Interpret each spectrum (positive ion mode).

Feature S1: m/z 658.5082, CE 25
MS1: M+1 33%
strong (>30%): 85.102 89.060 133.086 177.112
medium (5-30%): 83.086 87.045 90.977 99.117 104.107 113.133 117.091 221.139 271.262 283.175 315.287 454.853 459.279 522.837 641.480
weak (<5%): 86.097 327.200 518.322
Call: Composition C33H72NO11+; not identified further. Likely class: Organooxygen compounds. Eluted at 105 s.
Annotated peaks: m/z 459.279 C20H43O11+; m/z 283.175 C12H27O7+; m/z 221.139 C10H21O5+; m/z 177.112 C8H17O4+; m/z 133.086 C6H13O3+; m/z 117.091 C6H13O2+; m/z 113.133 C8H17+; m/z 99.117 C7H15+; m/z 89.060 C4H9O2+; m/z 87.045 C4H7O2+; m/z 85.102 C6H13+; m/z 83.086 C6H11+

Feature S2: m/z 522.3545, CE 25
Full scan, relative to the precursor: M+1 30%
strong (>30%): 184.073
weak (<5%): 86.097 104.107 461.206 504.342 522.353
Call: Composition C26H53NO7P+; not identified further. Eluted at 105 s.
Annotated peaks: m/z 522.353 C26H53NO7P+ (precursor); m/z 184.073 C5H15NO4P+

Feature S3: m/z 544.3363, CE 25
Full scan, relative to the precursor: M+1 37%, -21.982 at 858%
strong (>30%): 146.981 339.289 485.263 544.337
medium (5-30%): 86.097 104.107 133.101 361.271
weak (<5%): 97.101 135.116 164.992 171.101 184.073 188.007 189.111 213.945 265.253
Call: C26H52NNaO7P+; most likely C26H52NO7P as [M+Na]+. No structure assigned. Likely class: Glycerophospholipids. Eluted at 108 s.
Annotated peaks: m/z 544.337 C26H52NNaO7P+ (precursor); m/z 485.263 C23H43NaO7P+ (C3H9N lost); m/z 361.271 C21H38NaO3+; m/z 339.289 C21H39O3+; m/z 146.981 C2H5NaO4P+; m/z 133.101 C10H13+; m/z 104.107 C5H14NO+; m/z 86.097 C5H12N+

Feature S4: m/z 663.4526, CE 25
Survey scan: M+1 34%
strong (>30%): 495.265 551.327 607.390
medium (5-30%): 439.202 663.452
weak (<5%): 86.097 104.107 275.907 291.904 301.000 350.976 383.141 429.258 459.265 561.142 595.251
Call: Level 2: Tris(2,4-di-tert-butylphenyl)phosphate | C42H63O4P | [M+H]+ | CC(C)(C)c1ccc(OP(=O)(Oc2ccc(C(C)(C)C)cc2C(C)(C)C)Oc2ccc(C(C)(C)C)cc2C(C)(C)C)c(C(C)(C)C)c1. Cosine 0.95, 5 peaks. Eluted at 108 s.
Annotated peaks: m/z 663.452 C42H64O4P+ (precursor); m/z 607.390 C38H56O4P+ (C4H8 lost); m/z 551.327 C34H48O4P+; m/z 495.265 C30H40O4P+; m/z 439.202 C26H32O4P+; m/z 383.141 C22H24O4P+

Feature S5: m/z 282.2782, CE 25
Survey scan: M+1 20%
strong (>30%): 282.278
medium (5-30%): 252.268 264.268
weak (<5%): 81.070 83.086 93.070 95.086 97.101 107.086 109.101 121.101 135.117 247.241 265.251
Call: No confident match or formula. Eluted at 110 s.

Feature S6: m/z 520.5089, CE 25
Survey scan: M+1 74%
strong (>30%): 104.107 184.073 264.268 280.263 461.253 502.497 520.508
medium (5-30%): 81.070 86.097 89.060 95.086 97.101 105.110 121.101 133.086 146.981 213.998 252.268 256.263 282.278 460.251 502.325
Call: [M+H-H2O]+ of Cer 18:1;O2/16:0, C34H67NO3 (rule-based lipid annotation). Eluted at 112 s.
Annotated peaks: m/z 520.508 C34H66NO2+ (precursor); m/z 502.497 C34H64NO+ (H2O lost); m/z 280.263 C18H34NO+; m/z 264.268 C18H34N+; m/z 252.268 C17H34N+; m/z 121.101 C9H13+; m/z 97.101 C7H13+; m/z 95.086 C7H11+; m/z 81.070 C6H9+

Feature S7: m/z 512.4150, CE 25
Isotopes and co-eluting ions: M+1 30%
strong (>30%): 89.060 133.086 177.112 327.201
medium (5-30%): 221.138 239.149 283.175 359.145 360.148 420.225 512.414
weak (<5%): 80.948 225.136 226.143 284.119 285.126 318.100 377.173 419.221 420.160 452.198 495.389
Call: C26H58NO8+; most likely C26H54O8 as [M+NH4]+. No structure assigned. Likely class: Organooxygen compounds. Eluted at 106 s.
Annotated peaks: m/z 512.414 C26H58NO8+ (precursor); m/z 327.201 C14H31O8+; m/z 283.175 C12H27O7+; m/z 239.149 C10H23O6+; m/z 221.138 C10H21O5+; m/z 177.112 C8H17O4+; m/z 133.086 C6H13O3+; m/z 89.060 C4H9O2+
Chance of each structure for C26H54O8 [M+NH4]+: Dodecylheptaglycol, CCCCCCCCCCCCOCCOCCOCCOCCOCCOCCOCCO 28%; CCCCCCCCCCC(C)OCCOCCOCCOCCOCCOCCOCCO (in silico) 5%; not listed 67%

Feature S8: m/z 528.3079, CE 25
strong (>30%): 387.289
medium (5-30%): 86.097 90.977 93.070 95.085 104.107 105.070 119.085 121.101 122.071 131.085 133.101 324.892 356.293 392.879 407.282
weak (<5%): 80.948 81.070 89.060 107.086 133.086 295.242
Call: Lipid: LPE 22:5 (C27H46NO7P, [M+H]+). Eluted at 106 s.
Annotated peaks: m/z 387.289 C25H39O3+; m/z 295.242 C22H31+; m/z 133.101 C10H13+; m/z 131.085 C10H11+; m/z 121.101 C9H13+; m/z 119.085 C9H11+; m/z 107.086 C8H11+; m/z 105.070 C8H9+; m/z 95.085 C7H11+; m/z 93.070 C7H9+; m/z 81.070 C6H9+

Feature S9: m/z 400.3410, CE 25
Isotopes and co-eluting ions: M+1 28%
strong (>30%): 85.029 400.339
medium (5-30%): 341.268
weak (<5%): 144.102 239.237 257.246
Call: Lipid: CAR 16:0 (C23H45NO4, [M+H]+). Branching and the place of the chain on the backbone are not determined. Eluted at 106 s.
Annotated peaks: m/z 400.339 C23H46NO4+ (precursor); m/z 341.268 C20H37O4+ (C3H9N lost); m/z 239.237 C16H31O+; m/z 85.029 C4H5O2+

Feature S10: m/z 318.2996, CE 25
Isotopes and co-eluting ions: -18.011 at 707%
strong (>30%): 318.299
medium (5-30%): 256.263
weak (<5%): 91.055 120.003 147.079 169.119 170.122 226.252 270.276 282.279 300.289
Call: C18H40NO3+; most likely C18H39NO3 as [M+H]+. No structure assigned. Eluted at 107 s.
Annotated peaks: m/z 318.299 C18H40NO3+ (precursor); m/z 300.289 C18H38NO2+ (H2O lost); m/z 282.279 C18H36NO+ (2 H2O lost); m/z 256.263 C16H34NO+ (C2H6O2 lost); m/z 91.055 C7H7+

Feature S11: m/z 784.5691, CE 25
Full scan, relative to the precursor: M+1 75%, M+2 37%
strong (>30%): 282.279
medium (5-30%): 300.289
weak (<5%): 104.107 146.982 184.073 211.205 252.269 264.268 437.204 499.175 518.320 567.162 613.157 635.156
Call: Not annotated. Eluted at 109 s.

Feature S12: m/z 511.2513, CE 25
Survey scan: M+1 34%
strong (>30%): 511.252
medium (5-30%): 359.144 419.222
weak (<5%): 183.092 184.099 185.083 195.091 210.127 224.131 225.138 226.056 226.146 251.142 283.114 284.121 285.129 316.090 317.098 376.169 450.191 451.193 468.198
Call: Unknown. Eluted at 107 s.

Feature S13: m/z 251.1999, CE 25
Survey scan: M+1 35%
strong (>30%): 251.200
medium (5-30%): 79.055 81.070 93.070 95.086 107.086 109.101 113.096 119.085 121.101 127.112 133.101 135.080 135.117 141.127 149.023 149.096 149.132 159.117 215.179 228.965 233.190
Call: Composition C16H27O2+; not identified further. Eluted at 110 s.
Annotated peaks: m/z 251.200 C16H27O2+ (precursor); m/z 233.190 C16H25O+ (H2O lost); m/z 215.179 C16H23+ (2 H2O lost); m/z 149.132 C11H17+; m/z 149.096 C10H13O+; m/z 141.127 C9H17O+; m/z 135.117 C10H15+; m/z 135.080 C9H11O+; m/z 133.101 C10H13+; m/z 127.112 C8H15O+; m/z 121.101 C9H13+; m/z 119.085 C9H11+; m/z 113.096 C7H13O+; m/z 109.101 C8H13+; m/z 107.086 C8H11+; m/z 95.086 C7H11+; m/z 93.070 C7H9+; m/z 81.070 C6H9+; m/z 79.055 C6H7+

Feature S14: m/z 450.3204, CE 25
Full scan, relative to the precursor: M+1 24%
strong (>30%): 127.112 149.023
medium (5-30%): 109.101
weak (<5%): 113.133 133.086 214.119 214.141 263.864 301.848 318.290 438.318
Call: Ion formula probably C26H44NO5+. Likely class: Benzene and substituted derivatives. Eluted at 111 s.
Annotated peaks: m/z 149.023 C8H5O3+; m/z 127.112 C8H15O+; m/z 113.133 C8H17+; m/z 109.101 C8H13+

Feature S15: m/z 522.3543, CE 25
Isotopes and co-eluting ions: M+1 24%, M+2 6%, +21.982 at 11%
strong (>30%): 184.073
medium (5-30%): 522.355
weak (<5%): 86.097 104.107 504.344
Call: Composition C26H53NO7P+; not identified further. Eluted at 112 s.
Annotated peaks: m/z 522.355 C26H53NO7P+ (precursor); m/z 184.073 C5H15NO4P+

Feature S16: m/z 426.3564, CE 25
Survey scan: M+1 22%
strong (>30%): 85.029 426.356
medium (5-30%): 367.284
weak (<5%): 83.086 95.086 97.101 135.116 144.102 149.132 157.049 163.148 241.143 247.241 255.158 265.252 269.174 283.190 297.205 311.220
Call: [M+H]+ of CAR 18:1, C25H47NO4; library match, given at the level the spectrum supports. The chain is known only by its carbons and double bonds. Class: acylcarnitine. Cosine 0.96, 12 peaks. Eluted at 112 s.
Annotated peaks: m/z 426.356 C25H48NO4+ (precursor); m/z 367.284 C22H39O4+ (C3H9N lost); m/z 283.190 C16H27O4+; m/z 269.174 C15H25O4+; m/z 265.252 C18H33O+; m/z 247.241 C18H31+; m/z 241.143 C13H21O4+; m/z 144.102 C7H14NO2+; m/z 135.116 C10H15+; m/z 95.086 C7H11+; m/z 85.029 C4H5O2+

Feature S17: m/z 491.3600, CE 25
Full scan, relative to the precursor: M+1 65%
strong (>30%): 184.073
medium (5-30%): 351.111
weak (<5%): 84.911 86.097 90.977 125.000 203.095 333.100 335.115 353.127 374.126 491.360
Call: Unknown. Eluted at 106 s.

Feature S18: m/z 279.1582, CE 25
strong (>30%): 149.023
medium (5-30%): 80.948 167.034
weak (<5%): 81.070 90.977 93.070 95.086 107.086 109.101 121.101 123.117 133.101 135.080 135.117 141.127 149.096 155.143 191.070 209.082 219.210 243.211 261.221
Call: Tentative: Dibutyl phthalate (C16H22O4, [M+H]+), CCCCOC(=O)c1ccccc1C(=O)OCCCC, or a close isomer. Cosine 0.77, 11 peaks. Eluted at 107 s.
Annotated peaks: m/z 167.034 C8H7O4+; m/z 149.023 C8H5O3+; m/z 135.117 C10H15+; m/z 133.101 C10H13+; m/z 123.117 C9H15+; m/z 121.101 C9H13+; m/z 109.101 C8H13+; m/z 95.086 C7H11+; m/z 93.070 C7H9+; m/z 81.070 C6H9+

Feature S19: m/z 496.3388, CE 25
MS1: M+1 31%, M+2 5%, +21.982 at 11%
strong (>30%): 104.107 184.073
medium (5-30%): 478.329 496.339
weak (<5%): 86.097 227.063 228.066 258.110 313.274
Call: lysophosphatidylcholine; LPC 16:0; C24H50NO7P; [M+H]+. Eluted at 108 s.
Annotated peaks: m/z 496.339 C24H51NO7P+ (precursor); m/z 478.329 C24H49NO6P+ (H2O lost); m/z 184.073 C5H15NO4P+; m/z 104.107 C5H14NO+

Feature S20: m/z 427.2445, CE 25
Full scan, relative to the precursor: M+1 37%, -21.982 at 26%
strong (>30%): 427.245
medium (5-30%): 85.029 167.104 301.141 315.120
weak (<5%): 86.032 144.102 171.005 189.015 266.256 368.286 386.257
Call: C24H36NaO5+; most likely C24H36O5 as [M+Na]+. No structure assigned. Likely class: Benzene and substituted derivatives. Eluted at 111 s.
Annotated peaks: m/z 427.245 C24H36NaO5+ (precursor); m/z 315.120 C16H20NaO5+; m/z 301.141 C16H22NaO4+; m/z 189.015 C8H6NaO4+; m/z 167.104 C8H16NaO2+; m/z 85.029 C4H5O2+
Chance of each structure for C24H36O5 [M+Na]+: 2-O-octanoyl 1-O-octyl benzene-1,2-dicarboxylate, CCCCCCCCOC(=O)c1ccccc1C(=O)OC(=O)CCCCCCC 35%; CCCCC(CC)COC(=O)c1ccccc1C(=O)OCC(CC)CCC(C)=O (in silico) 4%; not listed 61%

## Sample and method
Species: Homo sapiens
Acquired on: ABI Sciex 6600 TripleTOF
Material: Cultured cells
Strain: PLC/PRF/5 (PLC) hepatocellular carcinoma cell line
Genotype: circLARP2 knockout
This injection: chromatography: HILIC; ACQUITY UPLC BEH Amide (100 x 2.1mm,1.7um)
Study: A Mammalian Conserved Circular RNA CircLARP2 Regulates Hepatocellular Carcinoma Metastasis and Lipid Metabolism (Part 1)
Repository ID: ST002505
